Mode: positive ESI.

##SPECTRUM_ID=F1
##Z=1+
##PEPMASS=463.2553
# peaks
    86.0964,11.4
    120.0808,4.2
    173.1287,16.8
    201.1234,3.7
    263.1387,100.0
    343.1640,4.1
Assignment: Ion C23H35N4O6+, likely [M+H]+ of C23H34N4O6; structure open. Estimated probability 0.99. RT 2.7 min.
Peak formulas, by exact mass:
- 86.0964 C5H12N+
- 120.0808 C8H10N+
- 173.1287 C8H17N2O2+
- 263.1387 C14H19N2O3+
- 343.1640 C19H23N2O4+
Possible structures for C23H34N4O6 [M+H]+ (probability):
- CCC(C)C(NC(=O)C(N)CO)C(=O)N1CCCC1C(=O)NC(Cc1ccccc1)C(=O)O (in silico), p=0.09
- CC(C)CC(NC(=O)C(N)CO)C(=O)N1CCCC1C(=O)NC(Cc1ccccc1)C(=O)O (in silico), p=0.05
- not listed, p=0.86

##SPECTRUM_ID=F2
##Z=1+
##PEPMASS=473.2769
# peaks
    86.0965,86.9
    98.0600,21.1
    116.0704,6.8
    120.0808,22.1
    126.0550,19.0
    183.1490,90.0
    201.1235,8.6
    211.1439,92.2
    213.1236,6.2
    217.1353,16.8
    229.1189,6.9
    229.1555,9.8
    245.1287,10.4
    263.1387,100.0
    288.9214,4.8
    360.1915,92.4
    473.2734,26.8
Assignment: Ion C25H37N4O5+, likely [M+H]+ of C25H36N4O5; structure open. Estimated probability 1.00. RT 2.7 min.
Peak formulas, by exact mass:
- 86.0965 C5H12N+
- 98.0600 C5H8NO+
- 116.0704 C5H10NO2+
- 120.0808 C8H10N+
- 126.0550 C6H8NO2+
- 183.1490 C10H19N2O+
- 201.1235 C9H17N2O3+
- 211.1439 C11H19N2O2+
- 213.1236 C10H17N2O3+
- 229.1189 C10H17N2O4+
- 229.1555 C11H21N2O3+
- 245.1287 C14H17N2O2+
- 263.1387 C14H19N2O3+
- 360.1915 C19H26N3O4+
- 473.2734 precursor
Possible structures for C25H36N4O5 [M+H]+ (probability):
- CCC(C)C(N)C(=O)N1CCCC1C(=O)N1CCCC1C(=O)NC(Cc1ccccc1)C(=O)O (in silico), p=0.10
- CC(C)CC(N)C(=O)N1CCCC1C(=O)N1CCCC1C(=O)NC(Cc1ccccc1)C(=O)O (in silico), p=0.08
- not listed, p=0.82

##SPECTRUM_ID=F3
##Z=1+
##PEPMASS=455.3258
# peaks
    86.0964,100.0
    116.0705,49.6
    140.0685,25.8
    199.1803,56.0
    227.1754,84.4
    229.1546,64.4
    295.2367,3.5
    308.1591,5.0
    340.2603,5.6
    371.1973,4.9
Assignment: Ion C23H43N4O5+, likely [M+H]+ of C23H42N4O5; structure open. Estimated probability 0.96. RT 2.8 min.
Peak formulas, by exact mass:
- 86.0964 C5H12N+
- 116.0705 C5H10NO2+
- 140.0685 C5H8N4O+•
- 199.1803 C11H23N2O+
- 227.1754 C12H23N2O2+
- 229.1546 C11H21N2O3+
- 340.2603 C18H34N3O3+

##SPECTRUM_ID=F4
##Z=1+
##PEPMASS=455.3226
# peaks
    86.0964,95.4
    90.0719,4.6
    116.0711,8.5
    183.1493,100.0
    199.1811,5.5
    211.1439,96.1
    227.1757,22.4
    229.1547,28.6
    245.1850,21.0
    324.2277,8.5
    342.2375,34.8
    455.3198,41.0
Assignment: Ion C23H43N4O5+, likely [M+H]+ of C23H42N4O5; structure open. Estimated probability 0.98. RT 2.9 min.
Peak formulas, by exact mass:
- 86.0964 C5H12N+
- 116.0711 C5H10NO2+
- 183.1493 C10H19N2O+
- 199.1811 C11H23N2O+
- 211.1439 C11H19N2O2+
- 227.1757 C12H23N2O2+
- 229.1547 C11H21N2O3+
- 245.1850 C12H25N2O3+
- 324.2277 C17H30N3O3+
- 342.2375 C17H32N3O4+
- 455.3198 precursor
Possible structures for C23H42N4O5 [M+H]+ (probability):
- CC(C)CC(N)C(=O)N1CCCC1C(=O)NC(CC(C)C)C(=O)NC(CC(C)C)C(=O)O, p=0.09
- CCC(C)C(N)C(=O)N1CCCC1C(=O)NC(C(=O)NC(C(=O)O)C(C)CC)C(C)CC (in silico), p=0.04
- not listed, p=0.87

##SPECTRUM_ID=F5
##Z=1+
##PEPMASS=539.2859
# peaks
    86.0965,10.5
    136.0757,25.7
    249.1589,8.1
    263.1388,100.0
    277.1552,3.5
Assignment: Composition C29H39N4O6+; not identified further. Estimated probability 0.99. RT 3.0 min.
Peak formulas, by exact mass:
- 86.0965 C5H12N+
- 136.0757 C8H10NO+
- 249.1589 C14H21N2O2+
- 263.1388 C14H19N2O3+

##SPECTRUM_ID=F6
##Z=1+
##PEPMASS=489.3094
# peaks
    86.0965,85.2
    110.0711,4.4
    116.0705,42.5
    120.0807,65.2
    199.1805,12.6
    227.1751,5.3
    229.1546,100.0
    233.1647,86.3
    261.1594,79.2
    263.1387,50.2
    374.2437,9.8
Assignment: Ion C26H41N4O5+, likely [M+H]+ of C26H40N4O5; structure open. Class: Polypeptides. Estimated probability 0.97. RT 3.0 min.
Peak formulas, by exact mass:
- 86.0965 C5H12N+
- 110.0711 C5H8N3+
- 116.0705 C5H10NO2+
- 120.0807 C8H10N+
- 199.1805 C11H23N2O+
- 227.1751 C12H23N2O2+
- 229.1546 C11H21N2O3+
- 233.1647 C14H21N2O+
- 261.1594 C15H21N2O2+
- 263.1387 C14H19N2O3+
- 374.2437 C21H32N3O3+
Possible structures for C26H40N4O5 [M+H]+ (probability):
- CCC(C)C(N)C(=O)NC(Cc1ccccc1)C(=O)NC(C(=O)N1CCCC1C(=O)O)C(C)CC (in silico), p=0.09
- CCC(C)C(N)C(=O)NC(Cc1ccccc1)C(=O)NC(CC(C)C)C(=O)N1CCCC1C(=O)O (in silico), p=0.03
- CCC(C)C(NC(=O)C(Cc1ccccc1)NC(=O)C(N)CC(C)C)C(=O)N1CCCC1C(=O)O (in silico), p=0.03
- not listed, p=0.85

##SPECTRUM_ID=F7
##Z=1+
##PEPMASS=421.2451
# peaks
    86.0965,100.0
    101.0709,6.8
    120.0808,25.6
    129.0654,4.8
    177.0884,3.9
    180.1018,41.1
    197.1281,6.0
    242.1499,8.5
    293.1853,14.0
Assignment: Ion C21H33N4O5+, likely [M+H]+ of C21H32N4O5; structure open. Class: Polypeptides. Estimated probability 1.00. RT 3.0 min.
Peak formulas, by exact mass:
- 86.0965 C5H12N+
- 101.0709 C4H9N2O+
- 120.0808 C8H10N+
- 129.0654 C5H9N2O2+
- 180.1018 C10H14NO2+
- 197.1281 C10H17N2O2+
- 242.1499 C11H20N3O3+
- 293.1853 C16H25N2O3+

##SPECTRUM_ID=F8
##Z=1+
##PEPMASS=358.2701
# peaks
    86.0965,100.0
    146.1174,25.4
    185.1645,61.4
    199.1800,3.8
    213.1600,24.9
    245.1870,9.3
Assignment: Ion C18H36N3O4+, likely [M+H]+ of C18H35N3O4; structure open. Class: Polypeptides. Estimated probability 0.97. RT 3.0 min.
Peak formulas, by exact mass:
- 86.0965 C5H12N+
- 146.1174 C7H16NO2+
- 185.1645 C10H21N2O+
- 213.1600 C11H21N2O2+
- 245.1870 C12H25N2O3+

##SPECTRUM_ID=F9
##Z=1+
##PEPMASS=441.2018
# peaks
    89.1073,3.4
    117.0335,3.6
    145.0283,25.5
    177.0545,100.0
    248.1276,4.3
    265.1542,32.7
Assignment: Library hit: Diferuloyl putrescine; C24H28N2O6; [M+H]+; COc1cc(C=CC(=O)NCCCCNC(=O)C=Cc2ccc(O)c(OC)c2)ccc1O. Belongs to Benzenoids > Phenols. RT 3.0 min.
Peak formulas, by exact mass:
- 117.0335 C8H5O+
- 145.0283 C9H5O2+
- 177.0545 C10H9O3+ feruloyl acylium
- 248.1276 C14H18NO3+ (*CCCCNC(=O)C=Cc1ccc(O)c(OC)c1)
- 265.1542 C14H21N2O3+ (*NCCCCNC(=O)C=Cc1ccc(O)c(OC)c1)

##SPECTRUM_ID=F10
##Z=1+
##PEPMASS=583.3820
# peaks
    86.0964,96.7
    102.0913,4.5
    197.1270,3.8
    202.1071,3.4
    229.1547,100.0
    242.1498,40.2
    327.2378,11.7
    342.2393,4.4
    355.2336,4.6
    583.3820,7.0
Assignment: Ion C28H51N6O7+, likely [M+H]+ of C28H50N6O7; structure open. Class: Polypeptides. Estimated probability 0.99. RT 3.1 min.
Peak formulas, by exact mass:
- 86.0964 C5H12N+
- 102.0913 C5H12NO+
- 229.1547 C11H21N2O3+
- 242.1498 C11H20N3O3+
- 327.2378 C16H31N4O3+
- 342.2393 C17H32N3O4+
- 355.2336 C17H31N4O4+
- 583.3820 precursor

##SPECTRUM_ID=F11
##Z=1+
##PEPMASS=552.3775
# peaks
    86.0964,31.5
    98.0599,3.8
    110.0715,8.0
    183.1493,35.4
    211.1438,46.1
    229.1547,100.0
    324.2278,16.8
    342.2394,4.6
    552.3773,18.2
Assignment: Ion C28H50N5O6+, likely [M+H]+ of C28H49N5O6; structure open. Class: Carboxylic acids and derivatives. Estimated probability 1.00. RT 3.1 min.
Peak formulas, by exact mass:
- 86.0964 C5H12N+
- 110.0715 C5H8N3+
- 183.1493 C10H19N2O+
- 211.1438 C11H19N2O2+
- 229.1547 C11H21N2O3+
- 324.2278 C17H30N3O3+
- 342.2394 C17H32N3O4+
- 552.3773 precursor
Possible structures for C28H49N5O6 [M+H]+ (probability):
- CC(C)CC(N)C(=O)N1CCCC1C(=O)NC(CC(C)C)C(=O)N1CCCC1C(=O)NC(CC(C)C)C(=O)O, p=0.33
- CCC(C)C(N)C(=O)N1CCCC1C(=O)NC(C(=O)N1CCCC1C(=O)NC(C(=O)O)C(C)CC)C(C)CC (in silico), p=0.10
- not listed, p=0.57

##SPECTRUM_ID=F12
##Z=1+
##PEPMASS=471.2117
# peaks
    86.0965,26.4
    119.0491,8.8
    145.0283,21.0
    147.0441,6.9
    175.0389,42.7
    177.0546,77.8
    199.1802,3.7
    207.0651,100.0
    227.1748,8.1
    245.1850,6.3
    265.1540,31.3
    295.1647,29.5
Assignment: Ion C25H31N2O7+, likely [M+H]+ of C25H30N2O7; structure open. Estimated probability 1.00. RT 3.2 min.
Peak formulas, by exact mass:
- 86.0965 C5H12N+
- 119.0491 C8H7O+
- 145.0283 C9H5O2+
- 147.0441 C9H7O2+
- 175.0389 C10H7O3+
- 177.0546 C10H9O3+
- 207.0651 C11H11O4+
- 227.1748 C12H23N2O2+
- 265.1540 C14H21N2O3+
- 295.1647 C15H23N2O4+
Possible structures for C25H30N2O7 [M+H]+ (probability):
- COc1cc(C=CC(=O)NCCCCNC(=O)C=Cc2cc(OC)c(O)c(OC)c2)ccc1O (in silico), p=0.16
- COc1cc(C=CC(=O)N(CCCCN)C(=O)C=Cc2cc(OC)c(O)c(OC)c2)ccc1O (in silico), p=0.03
- not listed, p=0.81

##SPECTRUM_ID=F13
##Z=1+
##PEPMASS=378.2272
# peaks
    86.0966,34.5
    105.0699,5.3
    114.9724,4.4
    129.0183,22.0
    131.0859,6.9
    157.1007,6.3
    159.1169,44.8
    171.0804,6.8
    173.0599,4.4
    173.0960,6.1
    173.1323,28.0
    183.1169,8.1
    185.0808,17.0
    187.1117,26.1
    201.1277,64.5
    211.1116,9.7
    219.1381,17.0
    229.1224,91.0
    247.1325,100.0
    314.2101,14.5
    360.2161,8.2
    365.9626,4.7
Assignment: Best ion formula, uncertain: C21H32NO5+. Estimated probability 0.78. RT 3.2 min.
Peak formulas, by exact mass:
- 105.0699 C8H9+
- 129.0183 C5H5O4+
- 131.0859 C10H11+
- 157.1007 C12H13+
- 159.1169 C12H15+
- 171.0804 C12H11O+
- 173.0599 C11H9O2+
- 173.0960 C12H13O+
- 173.1323 C13H17+
- 183.1169 C14H15+
- 185.0808 C9H13O4+
- 187.1117 C13H15O+
- 201.1277 C14H17O+
- 219.1381 C14H19O2+
- 229.1224 C15H17O2+
- 247.1325 C15H19O3+
- 314.2101 C20H28NO2+ (loss of CH2O2 + H2O)
- 360.2161 C21H30NO4+ (loss of H2O)

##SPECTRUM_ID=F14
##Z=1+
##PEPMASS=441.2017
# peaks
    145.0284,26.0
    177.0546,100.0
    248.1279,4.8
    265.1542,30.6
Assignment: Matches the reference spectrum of Diferuloyl putrescine. Formula C24H28N2O6, ion [M+H]+, structure COc1cc(C=CC(=O)NCCCCNC(=O)C=Cc2ccc(O)c(OC)c2)ccc1O. Compound class: Benzenoids > Phenols. RT 3.3 min.
Peak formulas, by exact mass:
- 145.0284 C9H5O2+
- 177.0546 C10H9O3+ feruloyl acylium
- 248.1279 C14H18NO3+ (*CCCCNC(=O)C=Cc1ccc(O)c(OC)c1)
- 265.1542 C14H21N2O3+ (*NCCCCNC(=O)C=Cc1ccc(O)c(OC)c1)

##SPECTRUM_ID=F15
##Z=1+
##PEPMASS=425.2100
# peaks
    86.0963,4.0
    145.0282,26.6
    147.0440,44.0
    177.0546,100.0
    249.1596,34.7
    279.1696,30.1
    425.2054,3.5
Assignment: Ion C24H29N2O5+, likely [M+H]+ of C24H28N2O5; structure open. Estimated probability 1.00. RT 3.3 min.
Peak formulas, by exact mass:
- 86.0963 C5H12N+
- 145.0282 C9H5O2+
- 147.0440 C9H7O2+
- 177.0546 C10H9O3+
- 249.1596 C14H21N2O2+
- 279.1696 C15H23N2O3+
- 425.2054 precursor
Possible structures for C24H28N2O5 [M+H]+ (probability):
- COc1cc(C=CC(=O)NCCCCCNC(=O)C=Cc2ccc(O)cc2)ccc1O (in silico), p=0.22
- not listed, p=0.78

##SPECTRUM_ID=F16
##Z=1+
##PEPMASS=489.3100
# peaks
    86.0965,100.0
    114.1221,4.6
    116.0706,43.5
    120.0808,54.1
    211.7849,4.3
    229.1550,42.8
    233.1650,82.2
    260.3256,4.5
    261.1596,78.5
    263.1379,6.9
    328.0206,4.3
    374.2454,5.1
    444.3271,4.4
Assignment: Ion C26H41N4O5+, likely [M+H]+ of C26H40N4O5; structure open. Class: Polypeptides. Estimated probability 0.98. RT 3.3 min.
Peak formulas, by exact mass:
- 86.0965 C5H12N+
- 116.0706 C5H10NO2+
- 120.0808 C8H10N+
- 229.1550 C11H21N2O3+
- 233.1650 C14H21N2O+
- 261.1596 C15H21N2O2+
- 263.1379 C14H19N2O3+
Possible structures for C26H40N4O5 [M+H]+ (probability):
- CCC(C)C(N)C(=O)NC(Cc1ccccc1)C(=O)NC(C(=O)N1CCCC1C(=O)O)C(C)CC (in silico), p=0.09
- CCC(C)C(N)C(=O)NC(Cc1ccccc1)C(=O)NC(CC(C)C)C(=O)N1CCCC1C(=O)O (in silico), p=0.03
- CCC(C)C(NC(=O)C(Cc1ccccc1)NC(=O)C(N)CC(C)C)C(=O)N1CCCC1C(=O)O (in silico), p=0.03
- not listed, p=0.85

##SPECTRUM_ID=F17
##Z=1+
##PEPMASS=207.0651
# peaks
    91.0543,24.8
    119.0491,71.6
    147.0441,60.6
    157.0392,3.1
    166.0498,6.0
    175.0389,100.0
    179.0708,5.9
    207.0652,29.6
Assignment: Composition C11H11O4+; not identified further. Class: Cinnamic acids and derivatives. Estimated probability 1.00. RT 3.4 min.
Peak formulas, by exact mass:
- 91.0543 C7H7+
- 119.0491 C8H7O+ (loss of C3H4O3)
- 147.0441 C9H7O2+ (loss of C2H4O2)
- 175.0389 C10H7O3+ (loss of CH4O)
- 179.0708 C10H11O3+ (loss of CO)
- 207.0652 precursor

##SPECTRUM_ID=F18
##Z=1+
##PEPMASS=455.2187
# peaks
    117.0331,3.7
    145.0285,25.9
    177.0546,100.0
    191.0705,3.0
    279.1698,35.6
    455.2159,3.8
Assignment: Ion C25H31N2O6+, likely [M+H]+ of C25H30N2O6; structure open. Class: Cinnamic acids and derivatives. Estimated probability 0.99. RT 3.4 min.
Peak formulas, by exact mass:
- 145.0285 C9H5O2+
- 177.0546 C10H9O3+
- 279.1698 C15H23N2O3+
- 455.2159 precursor
Possible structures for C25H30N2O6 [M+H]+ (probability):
- COc1cc(C=CC(=O)NCCCCCNC(=O)C=Cc2ccc(O)c(OC)c2)ccc1O (in silico), p=0.21
- not listed, p=0.79

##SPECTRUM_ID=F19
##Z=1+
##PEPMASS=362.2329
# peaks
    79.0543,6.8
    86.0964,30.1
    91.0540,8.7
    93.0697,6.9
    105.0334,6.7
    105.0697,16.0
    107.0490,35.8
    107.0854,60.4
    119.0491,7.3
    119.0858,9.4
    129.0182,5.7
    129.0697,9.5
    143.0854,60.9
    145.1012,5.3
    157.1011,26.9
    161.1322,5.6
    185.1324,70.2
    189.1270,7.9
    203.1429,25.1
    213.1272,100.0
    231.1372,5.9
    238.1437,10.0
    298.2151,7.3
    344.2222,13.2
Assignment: Composition C21H32NO4+; not identified further. Estimated probability 0.96. RT 3.5 min.
Peak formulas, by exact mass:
- 79.0543 C6H7+
- 86.0964 C5H12N+
- 91.0540 C7H7+
- 93.0697 C7H9+
- 105.0334 C7H5O+
- 105.0697 C8H9+
- 107.0490 C7H7O+
- 107.0854 C8H11+
- 119.0491 C8H7O+
- 119.0858 C9H11+
- 129.0182 C5H5O4+
- 129.0697 C10H9+
- 143.0854 C11H11+
- 145.1012 C11H13+
- 157.1011 C12H13+
- 161.1322 C12H17+
- 185.1324 C14H17+
- 189.1270 C13H17O+
- 203.1429 C14H19O+
- 213.1272 C15H17O+
- 231.1372 C15H19O2+
- 238.1437 C13H20NO3+
- 298.2151 C20H28NO+ (loss of CH2O2 + H2O)
- 344.2222 C21H30NO3+ (loss of H2O)

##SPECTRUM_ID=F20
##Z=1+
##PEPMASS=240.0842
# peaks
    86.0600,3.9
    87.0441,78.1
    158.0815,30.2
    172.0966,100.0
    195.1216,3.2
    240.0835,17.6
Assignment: Ion C9H15NNaO5+, likely [M+Na]+ of C9H15NO5; structure open. Class: Carboxylic acids and derivatives. This ion alone may not settle the call. Estimated probability 0.92. RT 3.8 min.
Peak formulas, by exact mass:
- 87.0441 C4H7O2+
- 158.0815 C7H12NO3+ (loss of C2H3NaO2)
- 172.0966 C8H14NO3+ (loss of CHNaO2)
- 240.0835 precursor

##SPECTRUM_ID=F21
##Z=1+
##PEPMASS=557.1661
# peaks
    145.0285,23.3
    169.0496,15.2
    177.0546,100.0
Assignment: Composition C28H29O12+; not identified further. Class: Cinnamic acids and derivatives. Estimated probability 0.91. RT 3.8 min.
Peak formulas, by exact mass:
- 145.0285 C9H5O2+
- 169.0496 C8H9O4+
- 177.0546 C10H9O3+

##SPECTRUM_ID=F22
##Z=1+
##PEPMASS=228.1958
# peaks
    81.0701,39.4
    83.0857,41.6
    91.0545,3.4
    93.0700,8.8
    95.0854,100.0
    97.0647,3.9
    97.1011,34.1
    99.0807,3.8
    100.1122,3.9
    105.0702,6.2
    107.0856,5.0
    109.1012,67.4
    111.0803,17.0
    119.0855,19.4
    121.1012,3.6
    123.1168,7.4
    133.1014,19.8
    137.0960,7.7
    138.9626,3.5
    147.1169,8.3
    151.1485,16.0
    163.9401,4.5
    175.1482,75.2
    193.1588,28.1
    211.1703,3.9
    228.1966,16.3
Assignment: Composition C13H26NO2+; not identified further. Class: Fatty Acyls. Estimated probability 1.00. RT 4.0 min.
Peak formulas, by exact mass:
- 81.0701 C6H9+
- 83.0857 C6H11+
- 93.0700 C7H9+
- 95.0854 C7H11+
- 97.1011 C7H13+
- 105.0702 C8H9+
- 107.0856 C8H11+
- 109.1012 C8H13+
- 111.0803 C7H11O+
- 119.0855 C9H11+
- 123.1168 C9H15+
- 133.1014 C10H13+ (loss of C3H13NO2)
- 147.1169 C11H15+ (loss of C2H11NO2)
- 151.1485 C11H19+ (loss of C2H7NO2)
- 175.1482 C13H19+ (loss of 2 H2O + NH3)
- 193.1588 C13H21O+ (loss of H2O + NH3)
- 228.1966 precursor

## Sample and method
Organism: Zea mays
MS platform: Q-Exactive
Preparation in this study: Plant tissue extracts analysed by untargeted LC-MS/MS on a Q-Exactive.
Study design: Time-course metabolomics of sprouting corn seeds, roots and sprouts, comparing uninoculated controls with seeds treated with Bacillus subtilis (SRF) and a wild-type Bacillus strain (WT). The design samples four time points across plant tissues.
Treatment: uninoculated control
Material: seed
Time: time point T1
Title: Corn Time Laps II
Keywords: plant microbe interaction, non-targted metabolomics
